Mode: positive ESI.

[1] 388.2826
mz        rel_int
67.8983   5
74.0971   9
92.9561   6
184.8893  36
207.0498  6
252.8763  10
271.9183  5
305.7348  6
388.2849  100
Not annotated. It comes off at 613 s.

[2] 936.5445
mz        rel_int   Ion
104.0566  4
205.1202  5         C11H18NaO2+
209.0422  19        C8H10NaO5+
245.1150  3         C13H18NaO3+
285.1827  7         C17H26NaO2+
311.1979  5         C19H28NaO2+
320.1106  12        C14H19NNaO6+
345.2037  18        C19H30NaO4+
381.2404  14        C23H34NaO3+
399.2503  3         C23H36NaO4+
409.2350  41        C24H34NaO4+
427.2458  8         C24H36NaO5+
441.2614  11        C25H38NaO5+
453.2248  15        C25H34NaO6+
459.2714  4         C25H40NaO6+
582.3033  6         C31H45NNaO8+
607.3974  12        C36H56NaO6+
614.3303  8         C32H49NNaO9+
731.4510  4
763.4735  3
904.5191  4         C50H75NNaO12+
936.5449  100       C51H79NNaO13+ precursor
Composition C51H79NNaO13+; not identified further. Likely class: Peptidomimetics. It comes off at 618 s.

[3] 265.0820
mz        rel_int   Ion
136.0394  53        C7H6NO2+
146.0237  4
154.0498  4
164.0342  9         C8H6NO3+
191.0815  16        C10H11N2O2+
237.0869  100       C11H13N2O4+
265.0815  10        C12H13N2O5+ precursor
Composition C12H13N2O5+; not identified further. May be an in-source fragment. It comes off at 620 s.

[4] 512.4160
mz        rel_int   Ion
89.0602   100       C4H9O2+
133.0861  52        C6H13O3+
177.1124  12        C8H17O4+
327.2007  8
Likely formula C26H54O8 ([M+NH4]+, ion C26H58NO8+). Likely class: Organooxygen compounds. It comes off at 623 s.
Structure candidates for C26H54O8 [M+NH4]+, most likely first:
30% Dodecylheptaglycol, CCCCCCCCCCCCOCCOCCOCCOCCOCCOCCOCCO
5% CCCCCCCCCCC(C)OCCOCCOCCOCCOCCOCCOCCO (in silico)
65% none of these

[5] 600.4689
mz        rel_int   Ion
57.0707   23        C4H9+
71.0862   21        C5H11+
73.0655   8         C4H9O+
74.0969   5
81.0706   8
85.1017   10        C6H13+
89.0603   100       C4H9O2+
93.0703   12
95.0498   7
107.0496  7
107.0857  4
108.0896  5
109.1016  12
123.1172  15
124.1202  7
133.0863  45        C6H13O3+
151.1120  9
177.1120  9         C8H17O4+
193.1599  4
216.8559  13
216.8817  21
303.3343  8
[M+NH4]+ of C30H62O10. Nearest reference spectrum Polidocanol, C(COCCOCCOCCCCCCCCCCCC)OCCOCCOCCOCCOCCOCCO; the fit is partial, so an isomer is as likely. Chain isomers are possible. Class: Organooxygen compounds. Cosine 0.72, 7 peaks. It comes off at 627 s.

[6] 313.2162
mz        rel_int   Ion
69.0706   19        C5H9+
81.0704   7         C6H9+
95.0858   18        C7H11+
115.0756  28        C6H11O2+
131.0855  10        C10H11+
147.1169  91        C11H15+
155.0852  8         C12H11+
157.1012  16        C12H13+
169.1011  51        C13H13+
171.1171  28        C13H15+
173.1326  26        C13H17+
183.1168  15        C14H15+
185.1326  14        C14H17+
187.1480  14        C14H19+
195.1163  10        C15H15+
197.1324  22        C15H17+
211.1480  80        C16H19+
217.9971  11
225.1638  65        C17H21+
267.2107  100       C20H27+
295.2045  8
313.2136  15        C21H29O2+ precursor
Composition C21H29O2+; not identified further. Likely class: Prenol lipids. It comes off at 630 s.

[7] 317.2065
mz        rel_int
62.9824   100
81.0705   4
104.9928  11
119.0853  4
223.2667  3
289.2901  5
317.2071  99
No confident match or formula. It comes off at 630 s.

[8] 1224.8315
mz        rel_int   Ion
136.0870  4         C7H10N3+
377.2527  3
490.3379  2
518.3707  2
561.3740  3
575.3891  4
589.4053  2
646.4263  4
705.4627  3
773.5262  2
787.5416  2
815.5709  2
832.5627  3
858.5704  2
886.6085  1
1013.7097 1
1084.7471 12        C54H99N11NaO10+
1112.7418 27        C55H99N11NaO11+
1178.8257 2         C61H109N11NaO10+
1196.8358 5         C61H111N11NaO11+
1206.8202 7         C62H109N11NaO11+
1224.8304 100       C62H111N11NaO12+ precursor
Likely formula C62H111N11O12 ([M+Na]+, ion C62H111N11NaO12+). It comes off at 631 s.

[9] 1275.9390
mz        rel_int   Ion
100.0397  32        C4H6NO2+
100.1125  99        C6H14N+
114.0916  30        C6H12NO+
128.1071  45        C7H14NO+
142.0863  39        C7H12NO2+
156.1020  56        C8H14NO2+
156.1383  70        C9H18NO+
166.1227  38        C10H16NO+
171.1492  43        C9H19N2O+
194.1177  27        C11H16NO2+
199.1441  96        C10H19N2O2+
210.1489  38        C12H20NO2+
212.1281  23        C11H18NO3+
224.1644  100       C13H22NO2+
241.1912  25        C13H25N2O2+
270.1812  20        C13H24N3O3+
298.2123  51        C15H28N3O3+
322.2126  20        C17H28N3O3+
323.2327  34        C18H31N2O3+
397.2803  24
425.3121  52
675.4797  21
Composition C66H123N12O12+; not identified further. It comes off at 631 s.

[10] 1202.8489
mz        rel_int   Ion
86.0970   14        C5H12N+
100.0397  32        C4H6NO2+
100.1125  100       C6H14N+
114.0916  30        C6H12NO+
128.1072  45        C7H14NO+
142.0863  30        C7H12NO2+
156.1021  50        C8H14NO2+
156.1384  72        C9H18NO+
166.1227  35        C10H16NO+
171.1493  40        C9H19N2O+
182.1176  17        C10H16NO2+
194.1178  22        C11H16NO2+
199.1442  90        C10H19N2O2+
210.1490  34        C12H20NO2+
212.1283  19        C11H18NO3+
224.1644  83        C13H22NO2+
241.1912  24        C13H25N2O2+
270.1813  18        C13H24N3O3+
298.2126  40        C15H28N3O3+
323.2328  32        C18H31N2O3+
397.2805  18
425.3120  40
Likely formula C62H111N11O12 ([M+H]+, ion C62H112N11O12+). Likely class: Peptidomimetics. It comes off at 631 s.

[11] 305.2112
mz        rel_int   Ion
57.0705   12
67.0549   25        C5H7+
69.0341   34        C4H5O+
69.0705   12        C5H9+
73.0654   18
80.0500   20
81.0705   30        C6H9+
93.0704   30        C7H9+
95.0495   35        C6H7O+
95.0860   21        C7H11+
105.0701  15        C8H9+
107.0858  23        C8H11+
109.0652  18        C7H9O+
109.1015  100       C8H13+
119.0861  20        C9H11+
121.0650  12        C8H9O+
121.1014  28        C9H13+
123.0806  15        C8H11O+
123.1170  56        C9H15+
133.1010  12        C10H13+
135.0802  20        C9H11O+
151.1116  16        C10H15O+
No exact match. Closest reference: FA 18:3;O2 ([M+H-H2O]+ 293.2111), shifted by +12.0000 (+C). 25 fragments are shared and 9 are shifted. That gives C19H29O3+. The formula is firmer than the structure. It comes off at 634 s.

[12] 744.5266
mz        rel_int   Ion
57.0706   8         C4H9+
74.0970   63
107.0858  27        C8H11+
109.1014  9         C8H13+
111.0808  7         C7H11O+
123.0806  14        C8H11O+
125.0962  100       C8H13O+
127.1121  6         C8H15O+
137.0959  9         C9H13O+
149.0961  44        C10H13O+
155.1068  6         C9H15O2+
167.1070  13        C10H15O2+
200.9530  7
247.1687  17        C16H23O2+
265.1797  28        C16H25O3+
305.2122  9         C19H29O3+
389.2697  9         C24H37O4+
407.2797  15        C24H39O5+
411.2896  6
429.2994  12
447.3103  22
603.3878  6
Composition C40H74NO11+; not identified further. It comes off at 635 s.

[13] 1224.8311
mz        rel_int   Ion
136.0875  5         C7H10N3+
377.2529  4
490.3376  3
518.3707  2
561.3736  3
575.3893  5
589.4045  2
646.4261  5
705.4624  3
773.5267  2
787.5427  3
815.5709  2
832.5620  3
858.5703  2
886.6097  1
1013.7095 1
1084.7468 13        C54H99N11NaO10+
1112.7416 26        C55H99N11NaO11+
1178.8260 2         C61H109N11NaO10+
1196.8347 5         C61H111N11NaO11+
1206.8195 7         C62H109N11NaO11+
1224.8297 100       C62H111N11NaO12+ precursor
Composition C62H111N11NaO12+; not identified further. It comes off at 637 s.

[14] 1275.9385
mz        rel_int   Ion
100.0397  30        C4H6NO2+
100.1124  98        C6H14N+
114.0915  30        C6H12NO+
128.1071  43        C7H14NO+
142.0863  35        C7H12NO2+
156.1020  54        C8H14NO2+
156.1383  67        C9H18NO+
166.1226  40        C10H16NO+
171.1492  42        C9H19N2O+
194.1175  26        C11H16NO2+
199.1441  98        C10H19N2O2+
210.1488  41        C12H20NO2+
212.1281  23        C11H18NO3+
224.1643  100       C13H22NO2+
241.1909  25        C13H25N2O2+
270.1812  20        C13H24N3O3+
298.2122  49        C15H28N3O3+
322.2124  18        C17H28N3O3+
323.2328  36        C18H31N2O3+
397.2803  23
425.3121  50
675.4800  21
Composition C66H123N12O12+; not identified further. It comes off at 637 s.

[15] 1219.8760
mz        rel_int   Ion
100.0397  34        C4H6NO2+
100.1125  100       C6H14N+
114.0915  33        C6H12NO+
128.1072  47        C7H14NO+
142.0863  37        C7H12NO2+
156.1020  57        C8H14NO2+
156.1384  74        C9H18NO+
166.1227  39        C10H16NO+
171.1492  43        C9H19N2O+
194.1178  26        C11H16NO2+
199.1441  92        C10H19N2O2+
210.1490  39        C12H20NO2+
212.1282  23        C11H18NO3+
224.1644  99        C13H22NO2+
241.1911  24        C13H25N2O2+
269.1861  17        C14H25N2O3+
270.1812  20        C13H24N3O3+
298.2125  47        C15H28N3O3+
323.2325  34
397.2804  21
425.3124  50
675.4807  19
Likely formula C62H111N11O12 ([M+NH4]+, ion C62H115N12O12+). Likely class: Peptidomimetics. It comes off at 638 s.

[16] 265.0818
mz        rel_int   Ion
81.0705   4
128.9538  14
136.0395  52        C7H6NO2+
146.0234  8
164.0348  10        C8H6NO3+
191.0817  14        C10H11N2O2+
194.9299  4
237.0870  100       C11H13N2O4+
249.9163  5
265.0807  9         C12H13N2O5+ precursor
Composition C12H13N2O5+; not identified further. It comes off at 639 s.

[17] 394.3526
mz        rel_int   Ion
57.0705   3
89.0602   100
107.0707  7         C4H11O3+
133.0861  38
151.0967  6         C6H15O4+
177.1119  7
195.1228  47        C8H19O5+
218.1862  3
Likely formula C21H44O5 ([M+NH4]+, ion C21H48NO5+). Likely class: Organooxygen compounds. It comes off at 640 s.
Structure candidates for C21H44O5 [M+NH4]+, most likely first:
13% 2-[2-[2-(2-tridecoxyethoxy)ethoxy]ethoxy]ethanol, CCCCCCCCCCCCCOCCOCCOCCOCCO
6% 2-[2-[2-(2-tridecan-7-yloxyethoxy)ethoxy]ethoxy]ethanol, CCCCCCC(CCCCCC)OCCOCCOCCOCCO
4% CCCCCCCCCCCC(C)OCCOCCOCCOCCO (in silico)
77% none of these

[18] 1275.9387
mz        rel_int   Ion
100.0398  30        C4H6NO2+
100.1125  95        C6H14N+
114.0916  31        C6H12NO+
128.1072  44        C7H14NO+
142.0863  39        C7H12NO2+
156.1021  53        C8H14NO2+
156.1384  69        C9H18NO+
166.1227  39        C10H16NO+
171.1493  43        C9H19N2O+
194.1178  28        C11H16NO2+
199.1442  98        C10H19N2O2+
210.1490  41        C12H20NO2+
212.1283  22        C11H18NO3+
224.1645  100       C13H22NO2+
241.1911  21        C13H25N2O2+
270.1813  20        C13H24N3O3+
298.2125  51        C15H28N3O3+
322.2127  18        C17H28N3O3+
323.2331  36        C18H31N2O3+
397.2808  24
425.3123  51
675.4813  21
Composition C66H123N12O12+; not identified further. It comes off at 642 s.

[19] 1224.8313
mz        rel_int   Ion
136.0875  5         C7H10N3+
377.2530  4
490.3378  3
518.3715  2
561.3740  3
575.3895  5
589.4053  2
646.4263  5
705.4641  3
731.4766  2
773.5267  2
787.5432  3
815.5718  2
832.5631  4
858.5711  3
886.6110  2
1084.7474 14
1112.7422 27        C55H99N11NaO11+
1178.8258 2         C61H109N11NaO10+
1196.8358 5         C61H111N11NaO11+
1206.8208 7         C62H109N11NaO11+
1224.8304 100       C62H111N11NaO12+ precursor
Composition C62H111N11NaO12+; not identified further. It comes off at 642 s.

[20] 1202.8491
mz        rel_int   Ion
100.0397  30        C4H6NO2+
100.1125  100       C6H14N+
114.0916  28        C6H12NO+
128.1071  44        C7H14NO+
142.0863  31        C7H12NO2+
156.1020  49        C8H14NO2+
156.1383  68        C9H18NO+
166.1227  40        C10H16NO+
171.1492  43        C9H19N2O+
182.1175  15        C10H16NO2+
194.1176  25        C11H16NO2+
199.1441  90        C10H19N2O2+
210.1489  35        C12H20NO2+
212.1282  19        C11H18NO3+
224.1643  90        C13H22NO2+
241.1910  23        C13H25N2O2+
270.1812  18        C13H24N3O3+
298.2124  44        C15H28N3O3+
322.2124  14        C17H28N3O3+
323.2328  34        C18H31N2O3+
397.2803  17
425.3122  39
Likely formula C62H111N11O12 ([M+H]+, ion C62H112N11O12+). Likely class: Peptidomimetics. It comes off at 643 s.

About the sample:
MS platform: Q Exactive HF
Preparation in this study: Natural product mixture at 5 ug/mL; Q Exactive HF; acquisition modes DDA, DIA (SWATH-like) and AIF.
Sample metadata: run type: standard; method: data-dependent acquisition (DDA), Q Exactive HF; material: mixture of natural product standards; dose: 5 ug/mL
Project: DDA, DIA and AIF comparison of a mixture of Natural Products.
